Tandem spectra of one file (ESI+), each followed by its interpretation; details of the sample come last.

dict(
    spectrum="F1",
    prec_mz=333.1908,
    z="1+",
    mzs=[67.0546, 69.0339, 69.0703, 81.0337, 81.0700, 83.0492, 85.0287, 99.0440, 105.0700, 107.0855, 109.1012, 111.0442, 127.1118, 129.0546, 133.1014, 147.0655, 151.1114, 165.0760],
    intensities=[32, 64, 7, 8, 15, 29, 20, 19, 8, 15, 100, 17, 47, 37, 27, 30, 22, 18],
    annotation=["C5H7+", "C4H5O+", "C5H9+", "C5H5O+", "C6H9+", "C5H7O+", "C4H5O2+", "C5H7O2+", "C8H9+", "C8H11+", "C8H13+", "C6H7O2+", "C8H15O+", "C6H9O3+", "C10H13+", "C6H11O4+", "C10H15O+", "C6H13O5+"]
)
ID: Ion formula C16H29O7+; adduct and structure open. This ion alone may not settle the call. Retention 10.7 min.

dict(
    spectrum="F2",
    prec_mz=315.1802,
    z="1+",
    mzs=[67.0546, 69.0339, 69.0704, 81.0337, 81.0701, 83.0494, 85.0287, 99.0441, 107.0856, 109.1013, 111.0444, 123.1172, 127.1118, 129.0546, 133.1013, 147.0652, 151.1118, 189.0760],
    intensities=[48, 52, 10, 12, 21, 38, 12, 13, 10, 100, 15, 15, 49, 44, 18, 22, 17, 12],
    annotation=["C5H7+", "C4H5O+", "C5H9+", "C5H5O+", "C6H9+", "C5H7O+", "C4H5O2+", "C5H7O2+", "C8H11+", "C8H13+", "C6H7O2+", "C9H15+", "C8H15O+", "C6H9O3+", "C10H13+", "C6H11O4+", "C10H15O+", "C8H13O5+"]
)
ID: Ion formula C16H27O6+; adduct and structure open. Retention 10.7 min.

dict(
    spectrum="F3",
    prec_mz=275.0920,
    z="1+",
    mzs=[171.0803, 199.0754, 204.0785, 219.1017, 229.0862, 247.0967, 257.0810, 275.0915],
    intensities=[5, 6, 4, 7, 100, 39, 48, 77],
    annotation=["C12H11O+", "C13H11O2+", "", "C13H15O3+", "C14H13O3+", "C14H15O4+", "C15H13O4+", "C15H15O5+ precursor"]
)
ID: Ion formula C15H15O5+; adduct and structure open. Retention 10.8 min.

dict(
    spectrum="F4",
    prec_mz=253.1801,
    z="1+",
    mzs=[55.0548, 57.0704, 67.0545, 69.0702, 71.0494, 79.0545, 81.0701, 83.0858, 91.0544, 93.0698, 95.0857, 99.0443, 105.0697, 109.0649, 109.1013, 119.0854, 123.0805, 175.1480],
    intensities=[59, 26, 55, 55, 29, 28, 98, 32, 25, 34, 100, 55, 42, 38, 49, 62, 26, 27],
    annotation=["C4H7+", "C4H9+", "C5H7+", "C5H9+", "C4H7O+", "C6H7+", "C6H9+", "C6H11+", "C7H7+", "C7H9+", "C7H11+", "C5H7O2+", "C8H9+", "C7H9O+", "C8H13+", "C9H11+", "C8H11O+", "C13H19+"]
)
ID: Ion formula C15H25O3+; adduct and structure open. Retention 10.9 min.

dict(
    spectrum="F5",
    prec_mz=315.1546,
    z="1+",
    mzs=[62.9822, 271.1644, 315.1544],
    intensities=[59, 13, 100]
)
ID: Unknown. Retention 10.9 min.

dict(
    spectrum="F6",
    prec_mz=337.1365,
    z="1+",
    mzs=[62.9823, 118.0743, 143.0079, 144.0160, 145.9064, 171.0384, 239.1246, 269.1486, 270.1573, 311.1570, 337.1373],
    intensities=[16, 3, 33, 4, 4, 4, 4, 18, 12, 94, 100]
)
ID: Unknown. Retention 10.9 min.

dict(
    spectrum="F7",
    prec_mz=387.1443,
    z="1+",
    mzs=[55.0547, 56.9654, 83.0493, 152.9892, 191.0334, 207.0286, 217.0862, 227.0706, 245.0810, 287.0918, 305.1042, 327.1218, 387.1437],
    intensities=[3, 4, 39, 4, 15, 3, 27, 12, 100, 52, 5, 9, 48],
    annotation=["", "", "C5H7O+", "", "C10H7O4+", "", "C13H13O3+", "C14H11O3+", "C14H13O4+", "C16H15O5+", "", "C19H19O5+", "C21H23O7+ precursor"]
)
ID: C21H23O7+; most likely C21H22O7 as [M+H]+. No structure assigned. Likely class: Coumarins and derivatives. Retention 10.9 min.
Structure candidates for C21H22O7 [M+H]+, most likely first: CC(=O)OC(C)(C)C1Oc2cc3oc(=O)ccc3cc2C1OC(=O)C=C(C)C 0.11; CC=C(C)C(=O)OC1c2cc3ccc(=O)oc3cc2OC1C(C)(C)OC(C)=O 0.08; none of these 0.81

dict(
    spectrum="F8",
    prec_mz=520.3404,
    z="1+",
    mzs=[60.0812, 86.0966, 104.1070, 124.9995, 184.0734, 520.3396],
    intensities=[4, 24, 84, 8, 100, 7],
    annotation=["C3H10N+", "C5H12N+", "C5H14NO+", "C2H6O4P+", "C5H15NO4P+", "C26H51NO7P+ precursor"]
)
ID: Fragments are those of a lysophosphatidylcholine. Mass fits LPC 18:2, C26H50NO7P, as [M+H]+. Retention 11.3 min.

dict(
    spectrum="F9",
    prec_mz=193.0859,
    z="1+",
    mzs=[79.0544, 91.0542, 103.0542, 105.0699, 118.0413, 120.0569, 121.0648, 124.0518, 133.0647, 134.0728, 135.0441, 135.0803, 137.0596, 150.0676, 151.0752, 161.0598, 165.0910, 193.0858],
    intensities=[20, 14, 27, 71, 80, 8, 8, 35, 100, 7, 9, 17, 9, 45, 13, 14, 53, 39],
    annotation=["C6H7+", "C7H7+", "C8H7+", "C8H9+", "C8H6O+•", "", "C8H9O+", "C7H8O2+•", "C9H9O+", "", "C8H7O2+", "C9H11O+", "C8H9O2+", "C9H10O2+•", "C9H11O2+", "C10H9O2+", "C10H13O2+", "C11H13O3+ precursor"]
)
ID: Ion formula C11H13O3+; adduct and structure open. Retention 11.4 min.

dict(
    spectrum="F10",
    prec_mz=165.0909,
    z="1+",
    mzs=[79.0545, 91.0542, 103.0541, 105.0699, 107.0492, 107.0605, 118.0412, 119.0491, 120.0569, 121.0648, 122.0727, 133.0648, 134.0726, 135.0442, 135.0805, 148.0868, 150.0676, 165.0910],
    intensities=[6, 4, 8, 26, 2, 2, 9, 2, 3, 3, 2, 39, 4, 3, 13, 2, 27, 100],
    annotation=["C6H7+", "C7H7+", "C8H7+", "C8H9+", "C7H7O+", "", "C8H6O+•", "C8H7O+", "", "C8H9O+", "", "C9H9O+", "C9H10O+•", "C8H7O2+", "C9H11O+", "", "C9H10O2+•", "C10H13O2+ precursor"]
)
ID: Ion formula C10H13O2+; adduct and structure open. Co-elutes with F9, which gives this ion as a fragment: possibly formed in the source. Retention 11.5 min.

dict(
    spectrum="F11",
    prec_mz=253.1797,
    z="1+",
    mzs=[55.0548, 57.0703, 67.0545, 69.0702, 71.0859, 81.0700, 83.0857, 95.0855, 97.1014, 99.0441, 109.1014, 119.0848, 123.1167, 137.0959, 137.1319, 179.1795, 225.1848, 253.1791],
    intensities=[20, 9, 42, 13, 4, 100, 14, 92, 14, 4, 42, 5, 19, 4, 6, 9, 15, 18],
    annotation=["C4H7+", "C4H9+", "C5H7+", "C5H9+", "C5H11+", "C6H9+", "C6H11+", "C7H11+", "C7H13+", "", "C8H13+", "C9H11+", "C9H15+", "C9H13O+", "C10H17+", "C13H23+", "C14H25O2+", "C15H25O3+ precursor"]
)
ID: Ion formula C15H25O3+; adduct and structure open. Retention 11.5 min.

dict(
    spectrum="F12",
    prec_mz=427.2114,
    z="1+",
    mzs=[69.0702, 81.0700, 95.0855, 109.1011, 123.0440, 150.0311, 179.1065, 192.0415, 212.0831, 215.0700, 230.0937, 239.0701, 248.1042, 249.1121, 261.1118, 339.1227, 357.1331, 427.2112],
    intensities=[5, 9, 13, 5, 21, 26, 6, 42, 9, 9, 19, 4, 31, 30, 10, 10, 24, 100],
    annotation=["C5H9+", "C6H9+", "C7H11+", "C8H13+", "C7H7O2+", "C8H6O3+•", "C11H15O2+", "C10H8O4+•", "C14H12O2+•", "C13H11O3+", "C14H14O3+•", "C15H11O3+", "C14H16O4+•", "C14H17O4+", "C15H17O4+", "C20H19O5+", "C20H21O6+", "C25H31O6+ precursor"]
)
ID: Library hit: 8-(2,4-dihydroxy-6-pentylphenoxy)-6-hydroxy-3-pentylisochromen-1-one; C25H30O6; [M+H]+; CCCCCc1cc2cc(O)cc(Oc3c(O)cc(O)cc3CCCCC)c2c(=O)o1. Class: Phenylpropanoids and polyketides > Isocoumarins and derivatives. Retention 12.3 min.

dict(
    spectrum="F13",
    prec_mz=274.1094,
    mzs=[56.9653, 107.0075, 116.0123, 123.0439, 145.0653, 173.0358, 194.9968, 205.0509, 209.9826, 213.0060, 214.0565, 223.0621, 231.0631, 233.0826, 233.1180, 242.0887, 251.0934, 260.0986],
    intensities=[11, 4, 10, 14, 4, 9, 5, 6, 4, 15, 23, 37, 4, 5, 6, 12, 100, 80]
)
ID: Unknown. Retention 12.3 min.

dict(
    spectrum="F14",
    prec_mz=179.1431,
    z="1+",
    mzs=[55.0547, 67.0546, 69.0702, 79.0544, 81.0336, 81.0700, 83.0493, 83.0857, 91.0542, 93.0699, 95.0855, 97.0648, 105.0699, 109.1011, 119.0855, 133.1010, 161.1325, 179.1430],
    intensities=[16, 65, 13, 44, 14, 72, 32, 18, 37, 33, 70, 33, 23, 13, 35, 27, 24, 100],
    annotation=["C4H7+", "C5H7+", "C5H9+", "C6H7+", "", "C6H9+", "C5H7O+", "C6H11+", "C7H7+", "C7H9+", "C7H11+", "C6H9O+", "C8H9+", "C8H13+", "C9H11+", "C10H13+", "C12H17+", "C12H19O+ precursor"]
)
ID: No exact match. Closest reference: FA 18:2 ([M+H-H2O]+ 263.2369), shifted by -84.0939 (-C6H12). That gives C12H19O+. Treat the relationship as a lead only. Retention 12.6 min.

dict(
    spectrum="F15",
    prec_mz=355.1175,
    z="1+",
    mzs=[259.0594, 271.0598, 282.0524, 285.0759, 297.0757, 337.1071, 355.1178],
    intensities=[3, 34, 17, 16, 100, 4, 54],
    annotation=["C14H11O5+", "C15H11O5+", "C16H10O5+•", "C16H13O5+", "C17H13O5+", "C20H17O5+", "C20H19O6+ precursor"]
)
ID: C20H18O6, seen as [M+H]+. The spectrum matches Chaetoxanthone B, COc1cccc2oc3cc4c(c(O)c3c(=O)c12)C1CCCC(C)(O4)O1 (MSI level 2). Belongs to Organoheterocyclic compounds / Benzopyrans. Retention 12.6 min.

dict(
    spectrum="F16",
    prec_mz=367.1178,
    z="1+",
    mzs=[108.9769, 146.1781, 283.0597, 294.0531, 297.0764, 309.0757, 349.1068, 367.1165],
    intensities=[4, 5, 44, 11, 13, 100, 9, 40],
    annotation=["CHO6+", "", "C16H11O5+", "C17H10O5+•", "C17H13O5+", "C18H13O5+", "C21H17O5+", "C21H19O6+ precursor"]
)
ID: C21H19O6+; most likely C21H18O6 as [M+H]+. No structure assigned. Retention 12.8 min.

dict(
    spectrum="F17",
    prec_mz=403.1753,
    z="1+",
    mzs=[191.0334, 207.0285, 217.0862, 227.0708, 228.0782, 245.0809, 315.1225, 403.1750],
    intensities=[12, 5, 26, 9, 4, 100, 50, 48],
    annotation=["C10H7O4+", "C10H7O5+", "C13H13O3+", "C14H11O3+", "", "C14H13O4+", "C18H19O5+", "C22H27O7+ precursor"]
)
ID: Putatively [2-[2-(2-methylpropanoyloxy)propan-2-yl]-7-oxo-2,3-dihydrofuro[3,2-g]chromen-3-yl] 2-methylpropanoate (C22H26O7, [M+H]+): CC(C)C(=O)OC1c2cc3ccc(=O)oc3cc2OC1C(C)(C)OC(=O)C(C)C. Compound class: Phenylpropanoids and polyketides / Coumarins and derivatives. Retention 12.8 min.

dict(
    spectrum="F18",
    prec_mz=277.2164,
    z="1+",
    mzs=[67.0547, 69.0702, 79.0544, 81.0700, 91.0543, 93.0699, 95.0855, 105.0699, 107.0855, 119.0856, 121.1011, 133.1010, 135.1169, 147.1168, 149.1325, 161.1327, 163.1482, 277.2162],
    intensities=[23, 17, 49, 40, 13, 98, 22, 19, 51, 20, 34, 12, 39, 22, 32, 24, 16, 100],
    annotation=["C5H7+", "C5H9+", "C6H7+", "C6H9+", "C7H7+", "C7H9+", "C7H11+", "C8H9+", "C8H11+", "C9H11+", "C9H13+", "C10H13+", "C10H15+", "C11H15+", "C11H17+", "C12H17+", "C12H19+", "C18H29O2+ precursor"]
)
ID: Ion formula C18H29O2+; adduct and structure open. Retention 12.8 min.

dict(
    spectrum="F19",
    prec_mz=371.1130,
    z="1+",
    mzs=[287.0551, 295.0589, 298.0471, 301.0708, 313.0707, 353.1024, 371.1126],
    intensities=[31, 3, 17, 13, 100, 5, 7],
    annotation=["C15H11O6+", "", "C16H10O6+•", "C16H13O6+", "C17H13O6+", "C20H17O6+", "C20H19O7+ precursor"]
)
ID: C20H19O7+; most likely C20H18O7 as [M+H]+. No structure assigned. Likely class: Benzopyrans. Retention 14.5 min.

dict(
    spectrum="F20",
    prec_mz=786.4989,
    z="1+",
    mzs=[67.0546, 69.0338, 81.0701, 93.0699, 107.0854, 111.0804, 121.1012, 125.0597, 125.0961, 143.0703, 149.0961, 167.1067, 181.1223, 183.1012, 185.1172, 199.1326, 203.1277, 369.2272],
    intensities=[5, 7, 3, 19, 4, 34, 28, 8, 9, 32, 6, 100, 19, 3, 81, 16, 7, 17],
    annotation=["C5H7+", "C4H5O+", "C6H9+", "C7H9+", "C8H11+", "C7H11O+", "C9H13+", "C7H9O2+", "C8H13O+", "C7H11O3+", "C10H13O+", "C10H15O2+", "C11H17O2+", "C10H15O3+", "C10H17O3+", "C11H19O3+", "C10H19O4+", "C20H33O6+"]
)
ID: C41H68O13, [M+NH4]+, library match (level 2). SMILES CCC(O)CC1CCC(C(C)C(=O)OC(C)CC2CCC(C(C)C(=O)OC(C)CC3CCC(C(C)C(=O)OC(C)CC4CCC(C(C)C(=O)O)O4)O3)O2)O1. Belongs to Organic acids and derivatives > Carboxylic acids and derivatives. Retention 15.1 min.

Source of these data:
Acquired on: Q Exactive
Preparation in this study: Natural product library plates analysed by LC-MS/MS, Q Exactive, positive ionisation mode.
Study design: A library of natural product samples arranged in multi-well plates was profiled by LC-MS/MS in positive mode on a Q Exactive for GNPS spectral library building. No treatment comparison is designed.
Method: Q Exactive, positive mode
Material: natural product library plate
Title: NIH NPAC ACONN Natural Products - Q-Exactive - Positive
